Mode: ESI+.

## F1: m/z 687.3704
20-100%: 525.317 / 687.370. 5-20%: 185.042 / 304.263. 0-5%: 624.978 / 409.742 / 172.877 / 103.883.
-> Composition C36H56NaO11+; not identified further. Retention 236 s.
Assigned peaks: m/z 185.042 C6H10NaO5+ | m/z 525.317 C30H46NaO6+ | m/z 687.370 C36H56NaO11+ (precursor)
Candidates for C36H56O11 [M+Na]+, with the chance of each: Acanthosessilioside E, C=C(C)C1CC(O)C2(C(=O)OC3OC(CO)C(O)C(O)C3O)CCC3(C)C(CCC4C5(C)C(CC(=O)O)OC(C)(C)C5CCC43C)C12 0.12 | CC(O)C(C)CCC1(C(=O)OC2OC(CO)C(O)C(O)C2O)C=C2C=CC3C4(C)CC(O)C(O)C(C)(C=O)C4CCC3(C)C2(C)CC1 0.05 | CC1CCC2(C(=O)OC3OC(CO)C(O)C(O)C3O)CCC3(C)C(=CCC4C5(C)CCC(O)C(C=O)(CO)C5CCC43C)C2C1(C)O 0.04 | something else 0.79

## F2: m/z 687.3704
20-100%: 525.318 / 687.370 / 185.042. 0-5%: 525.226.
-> Composition C36H56NaO11+; not identified further. Likely class: Prenol lipids. Retention 235 s.
Assigned peaks: m/z 185.042 C6H10NaO5+ | m/z 525.318 C30H46NaO6+ | m/z 687.370 C36H56NaO11+ (precursor)

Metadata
Preparation in this study: LC-accurate mass MS/MS in positive ESI mode with a PFP column; mixtures of compound standards.
Run details: run type: standard; material: mixture of reference compounds (metabolites and exposome chemicals); method: positive ESI, PFP column
Dataset: 2022 CASMI Contest - Raw Data
